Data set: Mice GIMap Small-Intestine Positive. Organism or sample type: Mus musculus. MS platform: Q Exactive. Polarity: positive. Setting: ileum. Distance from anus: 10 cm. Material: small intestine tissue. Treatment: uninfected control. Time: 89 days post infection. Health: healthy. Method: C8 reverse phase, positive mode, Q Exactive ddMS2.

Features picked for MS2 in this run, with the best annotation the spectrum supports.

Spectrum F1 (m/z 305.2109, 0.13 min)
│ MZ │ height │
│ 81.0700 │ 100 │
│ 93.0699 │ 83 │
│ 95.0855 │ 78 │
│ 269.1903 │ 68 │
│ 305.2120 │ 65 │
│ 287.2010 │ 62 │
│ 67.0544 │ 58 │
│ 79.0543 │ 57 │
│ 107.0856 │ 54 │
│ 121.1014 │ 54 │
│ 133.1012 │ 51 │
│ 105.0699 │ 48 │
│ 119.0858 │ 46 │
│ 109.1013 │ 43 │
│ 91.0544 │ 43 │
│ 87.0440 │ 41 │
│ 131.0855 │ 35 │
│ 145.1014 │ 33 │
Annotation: Ion formula C19H29O3+; adduct and structure open.
Peaks: m/z 305.2120 precursor; m/z 287.2010 C19H27O2+ (loss of H2O); m/z 269.1903 C19H25O+ (loss of 2 H2O); m/z 145.1014 C11H13+; m/z 133.1012 C10H13+; m/z 131.0855 C10H11+; m/z 121.1014 C9H13+; m/z 119.0858 C9H11+; m/z 109.1013 C8H13+; m/z 107.0856 C8H11+; m/z 105.0699 C8H9+; m/z 95.0855 C7H11+; m/z 93.0699 C7H9+; m/z 91.0544 C7H7+; m/z 87.0440 C4H7O2+; m/z 81.0700 C6H9+; m/z 79.0543 C6H7+; m/z 67.0544 C5H7+

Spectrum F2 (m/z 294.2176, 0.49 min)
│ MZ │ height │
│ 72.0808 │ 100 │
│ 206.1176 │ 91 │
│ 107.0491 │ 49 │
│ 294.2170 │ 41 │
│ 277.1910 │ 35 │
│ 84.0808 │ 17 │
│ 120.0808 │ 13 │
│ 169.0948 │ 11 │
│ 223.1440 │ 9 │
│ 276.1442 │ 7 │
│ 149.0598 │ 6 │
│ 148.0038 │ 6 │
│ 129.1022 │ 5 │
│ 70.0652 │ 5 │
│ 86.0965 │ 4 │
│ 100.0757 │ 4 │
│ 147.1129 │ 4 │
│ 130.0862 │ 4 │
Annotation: Ion formula C16H28N3O2+; adduct and structure open.
Peaks: m/z 294.2170 precursor; m/z 277.1910 C16H25N2O2+ (loss of NH3); m/z 223.1440 C12H19N2O2+ (loss of C4H9N); m/z 206.1176 C12H16NO2+ (loss of C4H12N2); m/z 149.0598 C9H9O2+; m/z 129.1022 C6H13N2O+; m/z 120.0808 C8H10N+; m/z 107.0491 C7H7O+; m/z 100.0757 C5H10NO+; m/z 86.0965 C5H12N+; m/z 84.0808 C5H10N+; m/z 72.0808 C4H10N+; m/z 70.0652 C4H8N+

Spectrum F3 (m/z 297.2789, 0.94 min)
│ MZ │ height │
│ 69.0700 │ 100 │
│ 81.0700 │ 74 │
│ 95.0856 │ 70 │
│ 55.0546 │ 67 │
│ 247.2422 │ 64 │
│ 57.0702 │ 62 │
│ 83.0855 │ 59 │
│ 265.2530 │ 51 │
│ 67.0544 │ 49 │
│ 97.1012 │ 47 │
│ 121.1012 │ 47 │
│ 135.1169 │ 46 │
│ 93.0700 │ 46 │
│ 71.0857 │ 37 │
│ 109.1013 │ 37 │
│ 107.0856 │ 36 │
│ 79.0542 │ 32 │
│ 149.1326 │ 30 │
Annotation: C19H37O2+ fits the precursor and fragments; [M+H]+ of C19H36O2. Structure not assigned.
Peaks: m/z 265.2530 C18H33O+ (loss of CH4O); m/z 247.2422 C18H31+ (loss of CH6O2); m/z 149.1326 C11H17+; m/z 135.1169 C10H15+; m/z 121.1012 C9H13+; m/z 109.1013 C8H13+; m/z 107.0856 C8H11+; m/z 97.1012 C7H13+; m/z 95.0856 C7H11+; m/z 93.0700 C7H9+; m/z 83.0855 C6H11+; m/z 81.0700 C6H9+; m/z 79.0542 C6H7+; m/z 71.0857 C5H11+; m/z 69.0700 C5H9+; m/z 67.0544 C5H7+; m/z 57.0702 C4H9+; m/z 55.0546 C4H7+

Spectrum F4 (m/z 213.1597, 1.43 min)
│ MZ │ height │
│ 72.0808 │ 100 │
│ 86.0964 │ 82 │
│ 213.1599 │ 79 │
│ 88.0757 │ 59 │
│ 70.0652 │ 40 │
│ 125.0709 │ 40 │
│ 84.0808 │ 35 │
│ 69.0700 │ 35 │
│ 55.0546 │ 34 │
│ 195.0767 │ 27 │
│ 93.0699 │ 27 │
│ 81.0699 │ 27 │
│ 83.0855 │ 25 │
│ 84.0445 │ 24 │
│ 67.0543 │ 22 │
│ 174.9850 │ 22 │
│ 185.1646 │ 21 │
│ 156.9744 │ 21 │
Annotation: Ion formula C11H21N2O2+; adduct and structure open.
Peaks: m/z 213.1599 precursor; m/z 185.1646 C10H21N2O+ (loss of CO); m/z 125.0709 C6H9N2O+ (loss of C5H12O); m/z 93.0699 C7H9+; m/z 88.0757 C4H10NO+; m/z 86.0964 C5H12N+; m/z 84.0808 C5H10N+; m/z 84.0445 C4H6NO+; m/z 83.0855 C6H11+; m/z 81.0699 C6H9+; m/z 72.0808 C4H10N+; m/z 70.0652 C4H8N+; m/z 69.0700 C5H9+; m/z 67.0543 C5H7+; m/z 55.0546 C4H7+

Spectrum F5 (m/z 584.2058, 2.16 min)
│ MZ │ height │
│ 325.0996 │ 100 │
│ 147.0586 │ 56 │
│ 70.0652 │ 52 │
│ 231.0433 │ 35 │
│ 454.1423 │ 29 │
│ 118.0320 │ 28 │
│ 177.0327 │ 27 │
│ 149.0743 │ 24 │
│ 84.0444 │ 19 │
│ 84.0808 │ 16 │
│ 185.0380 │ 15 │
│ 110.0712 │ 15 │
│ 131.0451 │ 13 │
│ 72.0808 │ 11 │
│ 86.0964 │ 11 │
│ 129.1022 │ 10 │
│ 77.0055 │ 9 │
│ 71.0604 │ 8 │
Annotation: Ion C21H38N5O10S2+, likely [M+H]+ of C21H37N5O10S2; structure open.
Structure candidates for C21H37N5O10S2 [M+H]+, most likely first: 0.23 CC(C)(CO)C(O)C(=O)NCCC(=O)NCCSSCC(NC(=O)CCC(N)C(=O)O)C(=O)NCC(=O)O (in silico); 0.77 other
Peaks: m/z 454.1423 C15H28N5O7S2+; m/z 149.0743 C5H13N2OS+; m/z 147.0586 C5H11N2OS+; m/z 131.0451 C4H7N2O3+; m/z 129.1022 C6H13N2O+; m/z 118.0320 C4H8NOS+; m/z 110.0712 C5H8N3+; m/z 86.0964 C5H12N+; m/z 84.0808 C5H10N+; m/z 84.0444 C4H6NO+; m/z 77.0055 C2H5OS+; m/z 72.0808 C4H10N+; m/z 71.0604 C3H7N2+; m/z 70.0652 C4H8N+

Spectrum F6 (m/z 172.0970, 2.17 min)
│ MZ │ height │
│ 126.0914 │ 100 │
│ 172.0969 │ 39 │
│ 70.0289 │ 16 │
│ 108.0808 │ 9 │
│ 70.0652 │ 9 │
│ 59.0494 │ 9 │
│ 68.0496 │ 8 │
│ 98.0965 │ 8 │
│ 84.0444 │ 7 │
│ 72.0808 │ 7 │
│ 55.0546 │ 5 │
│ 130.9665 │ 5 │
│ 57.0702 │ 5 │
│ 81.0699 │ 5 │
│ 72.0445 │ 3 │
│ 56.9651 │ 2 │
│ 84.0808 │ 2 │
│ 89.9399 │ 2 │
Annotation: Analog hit: 1-Methylpiperidine-2-carboxylic acid | CN1CCCCC1C(=O)O | [M+H]+ | delta +27.9949 | +CO. So [M+H]+ of C8H13NO3. The scaffold is a hypothesis.
Peaks: m/z 172.0969 precursor; m/z 126.0914 C7H12NO+ (loss of CH2O2); m/z 98.0965 C6H12N+ (loss of C2H2O3); m/z 84.0444 C4H6NO+ (loss of C4H8O2); m/z 72.0445 C3H6NO+; m/z 70.0652 C4H8N+; m/z 70.0289 C3H4NO+; m/z 68.0496 C4H6N+; m/z 55.0546 C4H7+

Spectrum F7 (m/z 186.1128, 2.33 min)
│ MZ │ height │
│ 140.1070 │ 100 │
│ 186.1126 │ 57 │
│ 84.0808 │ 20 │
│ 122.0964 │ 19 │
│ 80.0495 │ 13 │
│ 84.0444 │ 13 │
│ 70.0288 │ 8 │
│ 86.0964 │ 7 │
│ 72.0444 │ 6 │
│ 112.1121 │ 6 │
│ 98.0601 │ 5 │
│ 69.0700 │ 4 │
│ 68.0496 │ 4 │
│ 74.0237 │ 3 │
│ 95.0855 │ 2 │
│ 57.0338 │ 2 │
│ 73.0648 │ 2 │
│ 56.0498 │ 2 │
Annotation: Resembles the [M+H]+ spectrum of 2-methyl-2-(piperidin-1-yl)propanoic acid (CC(C)(C(=O)O)N1CCCCC1, m/z 172.1332); the precursor differs by +O -H2. That gives C9H15NO3 ([M+H]+). Treat the relationship as a lead only.
Peaks: m/z 186.1126 precursor; m/z 140.1070 C8H14NO+ (loss of CH2O2); m/z 98.0601 C5H8NO+ (loss of C4H8O2); m/z 86.0964 C5H12N+; m/z 84.0808 C5H10N+; m/z 84.0444 C4H6NO+; m/z 72.0444 C3H6NO+; m/z 70.0288 C3H4NO+; m/z 69.0700 C5H9+; m/z 56.0498 C3H6N+

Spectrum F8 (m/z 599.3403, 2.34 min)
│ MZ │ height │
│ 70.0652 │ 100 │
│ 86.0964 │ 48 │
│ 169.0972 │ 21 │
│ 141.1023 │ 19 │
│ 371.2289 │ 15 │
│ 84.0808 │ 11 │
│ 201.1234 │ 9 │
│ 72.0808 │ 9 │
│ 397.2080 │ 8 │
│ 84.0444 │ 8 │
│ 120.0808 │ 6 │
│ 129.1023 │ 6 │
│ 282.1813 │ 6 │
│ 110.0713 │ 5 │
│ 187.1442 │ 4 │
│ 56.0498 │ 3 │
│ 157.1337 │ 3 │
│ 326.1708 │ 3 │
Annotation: Ion C27H47N6O9+, likely [M+H]+ of C27H46N6O9; structure open. Likely class: Polypeptides.
Peaks: m/z 397.2080 C18H29N4O6+; m/z 282.1813 C14H24N3O3+; m/z 201.1234 C9H17N2O3+; m/z 187.1442 C9H19N2O2+; m/z 169.0972 C8H13N2O2+; m/z 141.1023 C7H13N2O+; m/z 129.1023 C6H13N2O+; m/z 120.0808 C8H10N+; m/z 110.0713 C5H8N3+; m/z 86.0964 C5H12N+; m/z 84.0808 C5H10N+; m/z 84.0444 C4H6NO+; m/z 72.0808 C4H10N+; m/z 70.0652 C4H8N+

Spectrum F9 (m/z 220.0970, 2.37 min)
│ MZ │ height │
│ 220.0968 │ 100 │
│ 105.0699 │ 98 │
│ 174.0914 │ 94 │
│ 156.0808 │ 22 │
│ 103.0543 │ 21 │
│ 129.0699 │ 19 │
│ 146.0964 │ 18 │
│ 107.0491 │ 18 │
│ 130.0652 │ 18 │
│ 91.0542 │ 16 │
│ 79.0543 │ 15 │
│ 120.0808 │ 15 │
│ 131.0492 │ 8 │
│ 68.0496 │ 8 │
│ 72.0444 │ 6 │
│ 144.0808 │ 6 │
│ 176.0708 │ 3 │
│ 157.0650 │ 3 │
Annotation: Ion formula C12H14NO3+; adduct and structure open. Likely class: Carboxylic acids and derivatives.
Peaks: m/z 220.0968 precursor; m/z 174.0914 C11H12NO+ (loss of CH2O2); m/z 156.0808 C11H10N+ (loss of CH2O2 + H2O); m/z 146.0964 C10H12N+ (loss of C2H2O3); m/z 144.0808 C10H10N+ (loss of C2H4O3); m/z 131.0492 C9H7O+ (loss of C3H7NO2); m/z 130.0652 C9H8N+ (loss of C3H6O3); m/z 129.0699 C10H9+ (loss of C2H5NO3); m/z 120.0808 C8H10N+; m/z 107.0491 C7H7O+; m/z 105.0699 C8H9+; m/z 103.0543 C8H7+; m/z 91.0542 C7H7+; m/z 79.0543 C6H7+; m/z 72.0444 C3H6NO+; m/z 68.0496 C4H6N+

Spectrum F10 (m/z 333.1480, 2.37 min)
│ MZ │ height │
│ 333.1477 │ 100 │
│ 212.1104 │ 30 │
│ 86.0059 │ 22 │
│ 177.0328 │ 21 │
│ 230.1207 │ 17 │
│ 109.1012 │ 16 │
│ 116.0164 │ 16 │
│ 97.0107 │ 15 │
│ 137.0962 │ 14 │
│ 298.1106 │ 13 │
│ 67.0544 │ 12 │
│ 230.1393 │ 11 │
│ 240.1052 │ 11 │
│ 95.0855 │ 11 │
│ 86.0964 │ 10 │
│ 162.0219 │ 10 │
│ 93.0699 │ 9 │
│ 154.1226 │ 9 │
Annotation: Ion formula probably C14H25N2O5S+.
Peaks: m/z 333.1477 precursor; m/z 298.1106 C14H20NO4S+ (loss of H2O + NH3); m/z 240.1052 C12H18NO2S+ (loss of C2H7NO3); m/z 230.1393 C11H20NO4+; m/z 230.1207 C11H20NO2S+; m/z 212.1104 C11H18NOS+; m/z 162.0219 C5H8NO3S+; m/z 154.1226 C9H16NO+; m/z 137.0962 C9H13O+; m/z 116.0164 C4H6NOS+; m/z 109.1012 C8H13+; m/z 97.0107 C5H5S+; m/z 95.0855 C7H11+; m/z 93.0699 C7H9+; m/z 86.0964 C5H12N+; m/z 86.0059 C3H4NS+; m/z 67.0544 C5H7+

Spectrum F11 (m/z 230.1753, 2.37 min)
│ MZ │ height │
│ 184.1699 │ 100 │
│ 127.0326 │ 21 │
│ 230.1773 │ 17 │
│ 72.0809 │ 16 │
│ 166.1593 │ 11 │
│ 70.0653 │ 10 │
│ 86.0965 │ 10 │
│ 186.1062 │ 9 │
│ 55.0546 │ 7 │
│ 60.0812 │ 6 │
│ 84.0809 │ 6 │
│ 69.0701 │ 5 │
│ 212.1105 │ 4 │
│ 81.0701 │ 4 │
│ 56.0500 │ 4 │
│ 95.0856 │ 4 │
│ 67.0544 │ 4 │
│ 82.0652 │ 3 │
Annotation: Ion C12H24NO3+, likely [M+H]+ of C12H23NO3; structure open. Likely class: Carboxylic acids and derivatives.
Peaks: m/z 230.1773 precursor; m/z 184.1699 C11H22NO+ (loss of CH2O2); m/z 166.1593 C11H20N+ (loss of CH2O2 + H2O); m/z 86.0965 C5H12N+; m/z 84.0809 C5H10N+; m/z 81.0701 C6H9+; m/z 72.0809 C4H10N+; m/z 70.0653 C4H8N+; m/z 69.0701 C5H9+; m/z 60.0812 C3H10N+; m/z 55.0546 C4H7+

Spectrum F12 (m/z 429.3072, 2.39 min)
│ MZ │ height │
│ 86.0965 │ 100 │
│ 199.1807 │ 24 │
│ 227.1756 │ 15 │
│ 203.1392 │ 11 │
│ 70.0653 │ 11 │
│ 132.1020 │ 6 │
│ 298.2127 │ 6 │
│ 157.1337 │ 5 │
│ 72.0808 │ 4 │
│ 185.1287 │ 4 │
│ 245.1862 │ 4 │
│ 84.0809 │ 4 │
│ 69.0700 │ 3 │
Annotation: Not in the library, but it fragments like isoleucylisoleucyllysine (CCC(C)C(N)C(=O)NC(C(=O)NC(CCCCN)C(=O)O)C(C)CC) offset by +56.0262 = +C3H4O. Likely C21H40N4O5, observed as [M+H]+. The formula is firmer than the structure.
Peaks: m/z 298.2127 C15H28N3O3+; m/z 227.1756 C12H23N2O2+; m/z 203.1392 C9H19N2O3+; m/z 199.1807 C11H23N2O+; m/z 185.1287 C9H17N2O2+; m/z 157.1337 C8H17N2O+; m/z 86.0965 C5H12N+; m/z 84.0809 C5H10N+; m/z 72.0808 C4H10N+; m/z 70.0653 C4H8N+

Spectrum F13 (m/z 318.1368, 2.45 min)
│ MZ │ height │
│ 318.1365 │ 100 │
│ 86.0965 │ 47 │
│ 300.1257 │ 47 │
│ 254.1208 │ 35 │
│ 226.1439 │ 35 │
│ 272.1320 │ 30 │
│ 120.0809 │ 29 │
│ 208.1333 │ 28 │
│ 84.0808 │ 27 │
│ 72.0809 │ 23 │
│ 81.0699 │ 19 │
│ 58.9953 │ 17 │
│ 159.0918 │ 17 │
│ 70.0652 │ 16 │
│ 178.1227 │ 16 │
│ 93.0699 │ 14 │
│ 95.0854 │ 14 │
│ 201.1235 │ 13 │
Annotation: Ion C14H24NO5S+, likely [M+H]+ of C14H23NO5S; structure open.
Peaks: m/z 318.1365 precursor; m/z 300.1257 C14H22NO4S+ (loss of H2O); m/z 272.1320 C13H22NO3S+ (loss of CH2O2); m/z 254.1208 C13H20NO2S+ (loss of CH2O2 + H2O); m/z 226.1439 C12H20NO3+ (loss of C2H4O2S); m/z 208.1333 C12H18NO2+; m/z 178.1227 C11H16NO+; m/z 120.0809 C8H10N+; m/z 95.0854 C7H11+; m/z 93.0699 C7H9+; m/z 86.0965 C5H12N+; m/z 84.0808 C5H10N+; m/z 81.0699 C6H9+; m/z 72.0809 C4H10N+; m/z 70.0652 C4H8N+; m/z 58.9953 C2H3S+

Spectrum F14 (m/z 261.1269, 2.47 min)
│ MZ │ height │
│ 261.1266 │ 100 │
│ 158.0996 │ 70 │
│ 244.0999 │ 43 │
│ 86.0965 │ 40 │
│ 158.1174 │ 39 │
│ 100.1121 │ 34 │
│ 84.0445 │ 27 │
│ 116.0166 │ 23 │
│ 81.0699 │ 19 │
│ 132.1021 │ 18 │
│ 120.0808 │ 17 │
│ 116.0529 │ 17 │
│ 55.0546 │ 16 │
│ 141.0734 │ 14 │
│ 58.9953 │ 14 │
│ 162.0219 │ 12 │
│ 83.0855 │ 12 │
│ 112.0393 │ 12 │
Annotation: Ion formula C11H21N2O3S+; adduct and structure open. Likely class: Carboxylic acids and derivatives.
Peaks: m/z 261.1266 precursor; m/z 244.0999 C11H18NO3S+ (loss of NH3); m/z 162.0219 C5H8NO3S+ (loss of C6H13N); m/z 158.1174 C8H16NO2+; m/z 158.0996 C8H16NS+; m/z 141.0734 C8H13S+; m/z 132.1021 C6H14NO2+; m/z 120.0808 C8H10N+; m/z 116.0529 C5H10NS+; m/z 116.0166 C4H6NOS+; m/z 112.0393 C5H6NO2+; m/z 100.1121 C6H14N+; m/z 86.0965 C5H12N+; m/z 84.0445 C4H6NO+; m/z 83.0855 C6H11+; m/z 81.0699 C6H9+; m/z 58.9953 C2H3S+; m/z 55.0546 C4H7+

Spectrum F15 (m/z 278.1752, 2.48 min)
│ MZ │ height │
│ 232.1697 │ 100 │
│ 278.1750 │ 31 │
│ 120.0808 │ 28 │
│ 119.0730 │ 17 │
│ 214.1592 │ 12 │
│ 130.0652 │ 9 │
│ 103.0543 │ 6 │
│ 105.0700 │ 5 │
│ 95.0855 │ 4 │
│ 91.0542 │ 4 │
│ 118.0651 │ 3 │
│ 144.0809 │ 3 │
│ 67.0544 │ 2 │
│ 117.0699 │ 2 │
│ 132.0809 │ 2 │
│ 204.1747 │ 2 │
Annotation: Ion C16H24NO3+, likely [M+H]+ of C16H23NO3; structure open. Likely class: Carboxylic acids and derivatives.
Structure candidates for C16H23NO3 [M+H]+, most likely first: 0.18 CCCCCC(=O)CNC(Cc1ccccc1)C(=O)O (in silico); 0.82 other
Peaks: m/z 278.1750 precursor; m/z 232.1697 C15H22NO+ (loss of CH2O2); m/z 214.1592 C15H20N+ (loss of CH2O2 + H2O); m/z 130.0652 C9H8N+; m/z 120.0808 C8H10N+; m/z 119.0730 C8H9N+•; m/z 105.0700 C8H9+; m/z 103.0543 C8H7+; m/z 95.0855 C7H11+; m/z 91.0542 C7H7+

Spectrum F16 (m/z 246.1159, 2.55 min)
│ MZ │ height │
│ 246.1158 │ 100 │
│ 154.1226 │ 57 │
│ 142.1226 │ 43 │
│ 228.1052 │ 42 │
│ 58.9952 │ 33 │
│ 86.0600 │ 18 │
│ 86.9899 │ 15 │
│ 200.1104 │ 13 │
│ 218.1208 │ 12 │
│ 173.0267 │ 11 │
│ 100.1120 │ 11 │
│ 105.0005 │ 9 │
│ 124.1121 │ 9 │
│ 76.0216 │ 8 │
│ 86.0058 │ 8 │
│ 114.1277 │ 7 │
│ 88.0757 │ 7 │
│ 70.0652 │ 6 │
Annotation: Ion formula C11H20NO3S+; adduct and structure open. Likely class: Carboxylic acids and derivatives.
Peaks: m/z 246.1158 precursor; m/z 228.1052 C11H18NO2S+ (loss of H2O); m/z 218.1208 C10H20NO2S+ (loss of CO); m/z 200.1104 C10H18NOS+ (loss of CH2O2); m/z 173.0267 C7H9O3S+ (loss of C4H11N); m/z 154.1226 C9H16NO+ (loss of C2H4O2S); m/z 142.1226 C8H16NO+; m/z 124.1121 C8H14N+; m/z 114.1277 C7H16N+; m/z 105.0005 C3H5O2S+; m/z 100.1120 C6H14N+; m/z 88.0757 C4H10NO+; m/z 86.9899 C3H3OS+; m/z 86.0600 C4H8NO+; m/z 86.0058 C3H4NS+; m/z 76.0216 C2H6NS+; m/z 70.0652 C4H8N+; m/z 58.9952 C2H3S+

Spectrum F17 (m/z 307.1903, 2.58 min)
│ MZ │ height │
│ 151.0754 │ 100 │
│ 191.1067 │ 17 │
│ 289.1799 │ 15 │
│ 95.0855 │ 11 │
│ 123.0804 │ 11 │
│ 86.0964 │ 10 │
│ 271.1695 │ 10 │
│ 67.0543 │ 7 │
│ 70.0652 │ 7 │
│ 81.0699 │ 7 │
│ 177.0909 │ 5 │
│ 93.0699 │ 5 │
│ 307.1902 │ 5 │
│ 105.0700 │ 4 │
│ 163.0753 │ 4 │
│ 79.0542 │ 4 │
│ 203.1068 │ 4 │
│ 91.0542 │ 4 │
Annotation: Level 4: C18H27O4+.
Peaks: m/z 307.1902 precursor; m/z 289.1799 C18H25O3+ (loss of H2O); m/z 271.1695 C18H23O2+ (loss of 2 H2O); m/z 203.1068 C13H15O2+; m/z 191.1067 C12H15O2+; m/z 177.0909 C11H13O2+; m/z 163.0753 C10H11O2+; m/z 151.0754 C9H11O2+; m/z 123.0804 C8H11O+; m/z 105.0700 C8H9+; m/z 95.0855 C7H11+; m/z 93.0699 C7H9+; m/z 81.0699 C6H9+; m/z 79.0542 C6H7+; m/z 67.0543 C5H7+

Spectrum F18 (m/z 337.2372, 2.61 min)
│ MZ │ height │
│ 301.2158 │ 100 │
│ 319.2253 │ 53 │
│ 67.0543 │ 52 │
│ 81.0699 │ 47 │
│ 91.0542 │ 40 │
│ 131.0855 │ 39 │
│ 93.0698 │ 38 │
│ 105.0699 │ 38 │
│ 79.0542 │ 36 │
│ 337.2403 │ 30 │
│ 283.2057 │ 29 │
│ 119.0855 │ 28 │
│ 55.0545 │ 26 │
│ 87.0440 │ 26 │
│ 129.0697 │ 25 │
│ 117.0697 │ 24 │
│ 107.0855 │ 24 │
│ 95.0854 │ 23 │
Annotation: [M+H]+ of PGB1 (C20H32O4); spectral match. CCCCCC(O)C=CC1=C(CCCCCCC(=O)O)C(=O)CC1. Belongs to Fatty Acyls.
Peaks: m/z 337.2403 precursor; m/z 301.2158 C20H29O2+ (loss of 2 H2O); m/z 283.2057 C20H27O+ (loss of 3 H2O); m/z 131.0855 C10H11+; m/z 129.0697 C10H9+; m/z 119.0855 C9H11+; m/z 117.0697 C9H9+; m/z 107.0855 C8H11+; m/z 105.0699 C8H9+; m/z 95.0854 C7H11+; m/z 93.0698 C7H9+; m/z 91.0542 C7H7+; m/z 87.0440 C4H7O2+; m/z 81.0699 C6H9+; m/z 79.0542 C6H7+; m/z 67.0543 C5H7+; m/z 55.0545 C4H7+

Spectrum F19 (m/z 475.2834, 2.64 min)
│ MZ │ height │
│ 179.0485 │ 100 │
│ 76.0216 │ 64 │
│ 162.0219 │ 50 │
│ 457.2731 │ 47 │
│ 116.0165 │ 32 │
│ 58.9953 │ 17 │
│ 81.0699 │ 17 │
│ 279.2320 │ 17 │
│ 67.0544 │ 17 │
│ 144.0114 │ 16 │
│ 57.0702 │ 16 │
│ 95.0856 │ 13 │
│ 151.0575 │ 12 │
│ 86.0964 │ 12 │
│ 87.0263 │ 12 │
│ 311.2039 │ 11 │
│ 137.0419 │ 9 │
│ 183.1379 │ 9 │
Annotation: Ion formula probably C23H43N2O6S+. Likely class: Carboxylic acids and derivatives.
Peaks: m/z 457.2731 C23H41N2O5S+ (loss of H2O); m/z 311.2039 C18H31O2S+; m/z 279.2320 C18H31O2+; m/z 183.1379 C11H19O2+; m/z 162.0219 C5H8NO3S+; m/z 151.0575 C9H11S+; m/z 144.0114 C5H6NO2S+; m/z 137.0419 C8H9S+; m/z 116.0165 C4H6NOS+; m/z 95.0856 C7H11+; m/z 87.0263 C4H7S+; m/z 86.0964 C5H12N+; m/z 81.0699 C6H9+; m/z 76.0216 C2H6NS+; m/z 67.0544 C5H7+; m/z 58.9953 C2H3S+; m/z 57.0702 C4H9+

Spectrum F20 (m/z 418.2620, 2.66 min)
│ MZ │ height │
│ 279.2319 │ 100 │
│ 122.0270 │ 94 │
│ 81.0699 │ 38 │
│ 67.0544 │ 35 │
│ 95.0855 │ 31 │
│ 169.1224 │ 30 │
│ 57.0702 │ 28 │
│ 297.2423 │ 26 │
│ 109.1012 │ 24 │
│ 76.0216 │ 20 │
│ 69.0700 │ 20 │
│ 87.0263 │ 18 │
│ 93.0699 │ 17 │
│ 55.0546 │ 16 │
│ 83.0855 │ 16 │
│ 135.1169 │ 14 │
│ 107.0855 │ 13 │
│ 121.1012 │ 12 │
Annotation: Ion C21H40NO5S+, likely [M+H]+ of C21H39NO5S; structure open.
Peaks: m/z 297.2423 C18H33O3+; m/z 279.2319 C18H31O2+; m/z 169.1224 C10H17O2+; m/z 135.1169 C10H15+; m/z 122.0270 C3H8NO2S+; m/z 121.1012 C9H13+; m/z 109.1012 C8H13+; m/z 107.0855 C8H11+; m/z 95.0855 C7H11+; m/z 93.0699 C7H9+; m/z 87.0263 C4H7S+; m/z 83.0855 C6H11+; m/z 81.0699 C6H9+; m/z 76.0216 C2H6NS+; m/z 69.0700 C5H9+; m/z 67.0544 C5H7+; m/z 57.0702 C4H9+; m/z 55.0546 C4H7+

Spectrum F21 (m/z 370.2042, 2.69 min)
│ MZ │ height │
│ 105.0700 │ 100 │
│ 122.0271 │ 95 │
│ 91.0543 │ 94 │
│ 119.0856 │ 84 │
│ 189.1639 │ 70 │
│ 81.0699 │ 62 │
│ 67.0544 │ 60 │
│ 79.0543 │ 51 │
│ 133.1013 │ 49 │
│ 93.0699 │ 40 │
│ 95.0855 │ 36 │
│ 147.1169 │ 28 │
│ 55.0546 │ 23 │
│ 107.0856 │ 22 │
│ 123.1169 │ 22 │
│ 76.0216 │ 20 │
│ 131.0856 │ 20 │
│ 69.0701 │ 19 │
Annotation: Ion C19H32NO4S+, likely [M+H]+ of C19H31NO4S; structure open.
Structure candidates for C19H31NO4S [M+H]+, most likely first: 0.14 CCCCCCCC=CC=CC=CC(CC(=O)O)SCC(N)C(=O)O (in silico); 0.86 other
Peaks: m/z 189.1639 C14H21+; m/z 147.1169 C11H15+; m/z 133.1013 C10H13+; m/z 131.0856 C10H11+; m/z 123.1169 C9H15+; m/z 122.0271 C3H8NO2S+; m/z 119.0856 C9H11+; m/z 107.0856 C8H11+; m/z 105.0700 C8H9+; m/z 95.0855 C7H11+; m/z 93.0699 C7H9+; m/z 91.0543 C7H7+; m/z 81.0699 C6H9+; m/z 79.0543 C6H7+; m/z 76.0216 C2H6NS+; m/z 69.0701 C5H9+; m/z 67.0544 C5H7+; m/z 55.0546 C4H7+

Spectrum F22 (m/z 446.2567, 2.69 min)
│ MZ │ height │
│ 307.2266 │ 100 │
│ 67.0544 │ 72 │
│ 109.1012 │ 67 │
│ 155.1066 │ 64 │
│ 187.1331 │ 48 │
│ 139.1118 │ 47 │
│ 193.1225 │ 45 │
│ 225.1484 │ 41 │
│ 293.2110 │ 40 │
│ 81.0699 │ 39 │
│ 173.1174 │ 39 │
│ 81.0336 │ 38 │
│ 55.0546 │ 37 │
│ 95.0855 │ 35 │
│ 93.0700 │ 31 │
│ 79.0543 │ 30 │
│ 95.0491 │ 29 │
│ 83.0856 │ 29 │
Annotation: Ion formula probably C22H40NO6S+.
Peaks: m/z 307.2266 C19H31O3+; m/z 293.2110 C18H29O3+; m/z 225.1484 C13H21O3+; m/z 193.1225 C12H17O2+; m/z 187.1331 C10H19O3+; m/z 173.1174 C9H17O3+; m/z 155.1066 C9H15O2+; m/z 139.1118 C9H15O+; m/z 109.1012 C8H13+; m/z 95.0855 C7H11+; m/z 95.0491 C6H7O+; m/z 93.0700 C7H9+; m/z 83.0856 C6H11+; m/z 81.0699 C6H9+; m/z 81.0336 C5H5O+; m/z 79.0543 C6H7+; m/z 67.0544 C5H7+; m/z 55.0546 C4H7+

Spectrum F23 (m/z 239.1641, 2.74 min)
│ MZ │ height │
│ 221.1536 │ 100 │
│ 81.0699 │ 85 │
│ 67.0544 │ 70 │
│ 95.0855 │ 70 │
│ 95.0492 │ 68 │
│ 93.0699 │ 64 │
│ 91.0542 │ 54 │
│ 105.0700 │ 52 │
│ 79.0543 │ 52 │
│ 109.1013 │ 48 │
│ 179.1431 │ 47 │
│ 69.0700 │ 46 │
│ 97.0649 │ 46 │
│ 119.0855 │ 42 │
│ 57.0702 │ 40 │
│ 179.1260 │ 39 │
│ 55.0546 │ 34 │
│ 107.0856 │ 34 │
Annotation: Ion formula C14H23O3+; adduct and structure open.
Peaks: m/z 221.1536 C14H21O2+ (loss of H2O); m/z 179.1431 C12H19O+ (loss of C2H4O2); m/z 119.0855 C9H11+; m/z 109.1013 C8H13+; m/z 107.0856 C8H11+; m/z 105.0700 C8H9+; m/z 97.0649 C6H9O+; m/z 95.0855 C7H11+; m/z 95.0492 C6H7O+; m/z 93.0699 C7H9+; m/z 91.0542 C7H7+; m/z 81.0699 C6H9+; m/z 79.0543 C6H7+; m/z 69.0700 C5H9+; m/z 67.0544 C5H7+; m/z 57.0702 C4H9+; m/z 55.0546 C4H7+

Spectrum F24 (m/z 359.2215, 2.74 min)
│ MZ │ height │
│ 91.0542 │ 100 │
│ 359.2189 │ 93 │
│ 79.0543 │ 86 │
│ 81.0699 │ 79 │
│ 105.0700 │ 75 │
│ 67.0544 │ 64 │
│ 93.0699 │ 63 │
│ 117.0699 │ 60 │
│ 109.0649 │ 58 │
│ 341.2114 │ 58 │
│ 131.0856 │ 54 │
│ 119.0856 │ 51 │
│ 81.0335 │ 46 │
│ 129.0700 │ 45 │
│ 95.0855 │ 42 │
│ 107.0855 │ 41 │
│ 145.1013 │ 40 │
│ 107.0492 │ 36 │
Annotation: Tentative: Canrenoic acid (C22H30O4, [M+H]+), C(CC1(O)CCC2C3C=CC4=CC(=O)CCC4(C)C3CCC21C)C(=O)O, or a close isomer. Compound class: Steroids and steroid derivatives.
Peaks: m/z 359.2189 precursor; m/z 145.1013 C11H13+; m/z 131.0856 C10H11+; m/z 129.0700 C10H9+; m/z 119.0856 C9H11+; m/z 117.0699 C9H9+; m/z 109.0649 C7H9O+; m/z 107.0855 C8H11+; m/z 107.0492 C7H7O+; m/z 105.0700 C8H9+; m/z 95.0855 C7H11+; m/z 93.0699 C7H9+; m/z 91.0542 C7H7+; m/z 81.0699 C6H9+; m/z 79.0543 C6H7+; m/z 67.0544 C5H7+

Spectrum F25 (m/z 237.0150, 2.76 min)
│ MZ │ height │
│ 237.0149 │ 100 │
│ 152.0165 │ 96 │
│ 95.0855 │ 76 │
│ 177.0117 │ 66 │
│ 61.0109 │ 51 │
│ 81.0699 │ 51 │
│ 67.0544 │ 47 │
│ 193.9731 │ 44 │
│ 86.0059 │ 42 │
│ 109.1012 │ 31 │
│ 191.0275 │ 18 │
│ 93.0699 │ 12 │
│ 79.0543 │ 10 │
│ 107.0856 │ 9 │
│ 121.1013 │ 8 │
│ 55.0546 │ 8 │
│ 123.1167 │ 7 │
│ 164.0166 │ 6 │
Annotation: Ion C10H9N2OS2+, likely [M+H]+ of C10H8N2OS2; structure open. Likely class: Benzothiazoles.
Structure candidates for C10H8N2OS2 [M+H]+, most likely first: 0.52 2-(4,5-dihydro-1,3-thiazol-2-yl)-1,3-benzothiazol-6-ol, Oc1ccc2nc(C3=NCCS3)sc2c1; 0.04 2-(4,5-dihydro-1,3-thiazol-2-yl)-1,2-benzothiazol-3-one, O=c1c2ccccc2sn1C1=NCCS1; 0.04 2-(4,5-dihydro-1,3-thiazol-2-yl)-1,3-benzothiazol-4-ol, Oc1cccc2sc(C3=NCCS3)nc12; 0.40 other
Peaks: m/z 237.0149 precursor; m/z 191.0275 C9H7N2OS+ (loss of CH2S); m/z 177.0117 C8H5N2OS+ (loss of C2H4S); m/z 164.0166 C8H6NOS+ (loss of C2H3NS); m/z 152.0165 C7H6NOS+ (loss of C3H3NS); m/z 86.0059 C3H4NS+; m/z 79.0543 C6H7+; m/z 61.0109 C2H5S+

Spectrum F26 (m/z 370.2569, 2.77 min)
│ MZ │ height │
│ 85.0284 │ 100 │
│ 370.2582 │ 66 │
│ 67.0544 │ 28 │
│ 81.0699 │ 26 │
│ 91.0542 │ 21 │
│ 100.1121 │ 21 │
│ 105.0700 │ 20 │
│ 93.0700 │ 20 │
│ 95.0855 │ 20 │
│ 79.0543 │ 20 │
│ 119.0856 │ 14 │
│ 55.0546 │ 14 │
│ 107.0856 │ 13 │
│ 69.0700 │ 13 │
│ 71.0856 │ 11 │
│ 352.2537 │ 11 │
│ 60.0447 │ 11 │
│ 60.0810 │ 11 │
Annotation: Fragments are those of a acylcarnitine. Mass fits CAR 13:2;O, C20H35NO5, as [M+H]+.
Peaks: m/z 370.2582 precursor; m/z 119.0856 C9H11+; m/z 107.0856 C8H11+; m/z 105.0700 C8H9+; m/z 100.1121 C6H14N+; m/z 95.0855 C7H11+; m/z 93.0700 C7H9+; m/z 91.0542 C7H7+; m/z 85.0284 C4H5O2+; m/z 81.0699 C6H9+; m/z 79.0543 C6H7+; m/z 71.0856 C5H11+; m/z 69.0700 C5H9+; m/z 67.0544 C5H7+; m/z 60.0810 C3H10N+; m/z 60.0447 C2H6NO+; m/z 55.0546 C4H7+

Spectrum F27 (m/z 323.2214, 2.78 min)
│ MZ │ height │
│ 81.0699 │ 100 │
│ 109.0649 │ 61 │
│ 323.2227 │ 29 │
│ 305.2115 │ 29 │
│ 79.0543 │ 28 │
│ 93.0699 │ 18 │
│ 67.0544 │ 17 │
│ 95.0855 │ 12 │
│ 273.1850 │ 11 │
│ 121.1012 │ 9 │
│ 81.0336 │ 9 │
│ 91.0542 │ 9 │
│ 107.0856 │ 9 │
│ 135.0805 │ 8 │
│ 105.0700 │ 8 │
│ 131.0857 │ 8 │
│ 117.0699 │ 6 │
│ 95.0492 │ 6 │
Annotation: Ion formula C19H31O4+; adduct and structure open.
Peaks: m/z 323.2227 precursor; m/z 305.2115 C19H29O3+ (loss of H2O); m/z 273.1850 C18H25O2+ (loss of CH6O2); m/z 135.0805 C9H11O+; m/z 131.0857 C10H11+; m/z 121.1012 C9H13+; m/z 117.0699 C9H9+; m/z 109.0649 C7H9O+; m/z 107.0856 C8H11+; m/z 105.0700 C8H9+; m/z 95.0855 C7H11+; m/z 95.0492 C6H7O+; m/z 93.0699 C7H9+; m/z 91.0542 C7H7+; m/z 81.0699 C6H9+; m/z 81.0336 C5H5O+; m/z 79.0543 C6H7+; m/z 67.0544 C5H7+

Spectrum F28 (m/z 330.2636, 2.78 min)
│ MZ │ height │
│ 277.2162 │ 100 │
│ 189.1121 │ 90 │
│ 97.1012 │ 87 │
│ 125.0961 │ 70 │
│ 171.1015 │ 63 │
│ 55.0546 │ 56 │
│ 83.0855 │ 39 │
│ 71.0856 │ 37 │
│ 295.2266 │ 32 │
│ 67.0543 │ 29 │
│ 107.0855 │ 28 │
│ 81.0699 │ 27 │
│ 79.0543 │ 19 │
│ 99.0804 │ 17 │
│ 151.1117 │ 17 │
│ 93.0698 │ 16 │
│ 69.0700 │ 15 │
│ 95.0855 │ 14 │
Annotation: Ion formula C18H36NO4+; adduct and structure open. Likely class: Fatty Acyls.
Peaks: m/z 295.2266 C18H31O3+ (loss of H2O + NH3); m/z 277.2162 C18H29O2+ (loss of 2 H2O + NH3); m/z 189.1121 C9H17O4+; m/z 171.1015 C9H15O3+; m/z 151.1117 C10H15O+; m/z 125.0961 C8H13O+; m/z 107.0855 C8H11+; m/z 99.0804 C6H11O+; m/z 97.1012 C7H13+; m/z 95.0855 C7H11+; m/z 93.0698 C7H9+; m/z 83.0855 C6H11+; m/z 81.0699 C6H9+; m/z 79.0543 C6H7+; m/z 71.0856 C5H11+; m/z 69.0700 C5H9+; m/z 67.0543 C5H7+; m/z 55.0546 C4H7+

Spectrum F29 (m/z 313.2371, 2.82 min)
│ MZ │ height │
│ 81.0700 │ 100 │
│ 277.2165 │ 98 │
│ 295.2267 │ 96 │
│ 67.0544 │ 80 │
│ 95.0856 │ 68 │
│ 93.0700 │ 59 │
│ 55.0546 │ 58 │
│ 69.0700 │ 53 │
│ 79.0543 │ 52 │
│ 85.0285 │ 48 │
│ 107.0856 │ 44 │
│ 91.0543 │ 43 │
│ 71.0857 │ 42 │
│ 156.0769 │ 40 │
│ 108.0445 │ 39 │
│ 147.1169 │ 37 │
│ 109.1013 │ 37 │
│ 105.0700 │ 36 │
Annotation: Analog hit: FA 18:2;O | [M+H]+ | delta +15.9949 | +O. So [M+H]+ of C18H32O4. Suggests an extra oxygen (hydroxylated or oxidized form). Treat the relationship as a lead only.
Peaks: m/z 295.2267 C18H31O3+ (loss of H2O); m/z 277.2165 C18H29O2+ (loss of 2 H2O); m/z 147.1169 C11H15+; m/z 109.1013 C8H13+; m/z 107.0856 C8H11+; m/z 105.0700 C8H9+; m/z 95.0856 C7H11+; m/z 93.0700 C7H9+; m/z 91.0543 C7H7+; m/z 85.0285 C4H5O2+; m/z 81.0700 C6H9+; m/z 79.0543 C6H7+; m/z 71.0857 C5H11+; m/z 69.0700 C5H9+; m/z 67.0544 C5H7+; m/z 55.0546 C4H7+
